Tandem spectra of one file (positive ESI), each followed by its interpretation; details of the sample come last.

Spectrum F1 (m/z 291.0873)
259.111 = 51
207.065 = 155 C11H11O4+ (C4H4O2 lost)
189.058 = 64
179.070 = 55 C10H11O3+
177.054 = 46 C10H9O3+
165.056 = 91 C9H9O3+
163.034 = 40
161.060 = 167 C10H9O2+
151.037 = 49
147.045 = 296 C9H7O2+
143.049 = 91 C10H7O+
140.042 = 73
139.039 = 1000 C7H7O3+
135.046 = 42
124.048 = 59
123.045 = 761 C7H7O2+
119.051 = 107 C8H7O+
105.037 = 46
Interpretation: [M+H]+, C15H14O6, Oc1cc(O)c2c(c1)OC(c1ccc(O)c(O)c1)C(O)C2, epicatechin [level 2] Alternative with the same formula: 3`,4,4`,5,7-Pentahydroxyflavan (Oc1cc(O)c2c(c1)OC(c1ccc(O)c(O)c1)CC2O). (Phenylpropanoids and polyketides > Flavonoids). It comes off at 1.5 min.

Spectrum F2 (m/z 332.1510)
215.020 = 22
150.065 = 100
149.061 = 1000 C9H9O2+ (*CCOC(=O)c1ccccc1)
105.035 = 252 C7H5O+ benzoyl
Interpretation: [M+NH4]+ of C18H18O5: Diethylene glycol dibenzoate, O=C(OCCOCCOC(=O)c1ccccc1)c1ccccc1. Class: Benzene and substituted derivatives. It comes off at 2.9 min.
Chance of each structure for C18H18O5 [M+NH4]+: Diethylene glycol dibenzoate, O=C(OCCOCCOC(=O)c1ccccc1)c1ccccc1, p=0.97 | other, p=0.03

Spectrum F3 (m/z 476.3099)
459.287 = 199
415.258 = 133 C18H39O10+ (C2H7NO lost)
267.156 = 461
265.140 = 208
265.105 = 197
261.112 = 190 C15H17O4+
249.115 = 301
235.082 = 160
233.078 = 621
221.119 = 141 C13H17O3+
177.115 = 600
149.061 = 282 C9H9O2+
134.092 = 155
133.087 = 1000 C6H13O3+
89.061 = 764 C4H9O2+
Interpretation: Composition C20H46NO11+; not identified further. Class: Organooxygen compounds. It comes off at 3.1 min.

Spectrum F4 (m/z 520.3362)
517.228 = 232
503.314 = 440
371.234 = 156
337.105 = 624
307.149 = 149
283.159 = 151
281.134 = 147
275.070 = 159
261.110 = 146 C15H17O4+
219.104 = 341
181.053 = 141
177.111 = 574 C8H17O4+
169.048 = 142
149.060 = 132 C9H9O2+
133.086 = 1000 C6H13O3+
89.060 = 843 C4H9O2+
Interpretation: Composition C22H50NO12+; not identified further. Class: Organooxygen compounds. It comes off at 3.2 min.

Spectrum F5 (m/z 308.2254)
308.226 = 1000 C18H30NO3+ (precursor)
291.215 = 94
290.214 = 630 C18H28NO2+ (H2O lost)
262.219 = 115 C17H28NO+ (CH2O2 lost)
247.091 = 27
215.023 = 37
192.139 = 54 C12H18NO+
189.132 = 28
179.132 = 100
151.116 = 27
149.074 = 28
136.078 = 55
133.104 = 40
123.083 = 54
121.068 = 29
119.087 = 39 C9H11+
107.087 = 39 C8H11+
95.087 = 29 C7H11+
Interpretation: Likely formula C18H29NO3 ([M+H]+, ion C18H30NO3+). It comes off at 4.3 min.

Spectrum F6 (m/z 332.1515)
209.120 = 34
150.065 = 72
149.062 = 1000 C9H9O2+ (*CCOC(=O)c1ccccc1)
105.035 = 250 C7H5O+ benzoyl
Interpretation: [M+NH4]+ of C18H18O5: Diethylene glycol dibenzoate, O=C(OCCOCCOC(=O)c1ccccc1)c1ccccc1. Class: Benzene and substituted derivatives. It comes off at 4.4 min.
Chance of each structure for C18H18O5 [M+NH4]+: Diethylene glycol dibenzoate, O=C(OCCOCCOC(=O)c1ccccc1)c1ccccc1, p=0.97 | other, p=0.03

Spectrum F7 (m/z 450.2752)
447.243 = 39
416.242 = 54
415.238 = 306 C21H35O8+ (H2O + NH3 lost)
398.230 = 59
397.227 = 172 C21H33O7+ (2 H2O + NH3 lost)
263.083 = 58
246.145 = 120
245.142 = 661
228.135 = 102
227.130 = 1000
190.115 = 35
189.114 = 410 C9H17O4+
171.105 = 189
153.094 = 50
143.105 = 57 C8H15O2+
126.103 = 41
125.097 = 355 C8H13O+
97.103 = 142
Interpretation: Composition C21H40NO9+; not identified further. Class: Glycerolipids. It comes off at 4.9 min.

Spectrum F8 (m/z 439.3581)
439.359 = 1000 C30H47O2+ (precursor)
437.342 = 25
421.344 = 43 C30H45O+ (H2O lost)
287.237 = 76 C20H31O+
283.206 = 30 C20H27O+
233.191 = 33 C16H25O+
217.160 = 25 C15H21O+
215.183 = 28
205.159 = 27 C14H21O+
189.167 = 54
187.149 = 25 C14H19+
163.149 = 30 C12H19+
163.112 = 26 C11H15O+
149.095 = 46 C10H13O+
147.117 = 44 C11H15+
135.117 = 53 C10H15+
121.102 = 48 C9H13+
109.103 = 36
Interpretation: Likely formula C30H46O2 ([M+H]+, ion C30H47O2+). Class: Prenol lipids. It comes off at 9.1 min.
Chance of each structure: CC1(C)C=C2C3CC(=O)C4C5(C)CCC(=O)C(C)(C)C5CCC4(C)C3(C)CCC2(C)CC1 as [M+H]+, p=0.07 | CC1=CCC2(C)CCC3(C)C(=CC(=O)C4C5(C)CCC(O)C(C)(C)C5CCC43C)C2C1C as [M+H]+, p=0.06 | Glycyrrhetol, CC1(CO)CCC2(C)CCC3(C)C(=CC(=O)C4C5(C)CCC(O)C(C)(C)C5CCC43C)C2C1 as [M+H-H2O]+, p=0.04 | CC1(CO)CCC2(C)CCC3(C)C(=CC(=O)C4C5(C)CC=CC(C)(C)C5CCC43C)C2C1 as [M+H]+, p=0.04 | other, p=0.79

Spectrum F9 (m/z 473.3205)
471.333 = 57
418.257 = 56
417.256 = 283 C25H38O3P+ (C4H8 lost)
363.173 = 84
362.195 = 260
361.194 = 1000 C21H30O3P+
308.111 = 35
307.109 = 66
306.137 = 155
305.131 = 595 C17H22O3P+
251.046 = 90
249.068 = 269
Interpretation: Likely formula C29H45O3P ([M+H]+, ion C29H46O3P+). Class: Benzene and substituted derivatives. It comes off at 9.3 min.
Chance of each structure for C29H45O3P [M+H]+: CC(C)(C)c1ccc(OP(C)(=O)Oc2ccc(C(C)(C)C)cc2C(C)(C)C)c(C(C)(C)C)c1, p=0.25 | bis(2,4-ditert-butylphenyl) methyl phosphite, COP(Oc1ccc(C(C)(C)C)cc1C(C)(C)C)Oc1ccc(C(C)(C)C)cc1C(C)(C)C, p=0.14 | Cc1cc(C(C)(C)C)c(OP(O)Oc2ccc(C(C)(C)C)cc2C(C)(C)C)c(C(C)(C)C)c1, p=0.11 | other, p=0.50

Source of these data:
Organism or sample type: Homo sapiens
Instrument: maXis
Preparation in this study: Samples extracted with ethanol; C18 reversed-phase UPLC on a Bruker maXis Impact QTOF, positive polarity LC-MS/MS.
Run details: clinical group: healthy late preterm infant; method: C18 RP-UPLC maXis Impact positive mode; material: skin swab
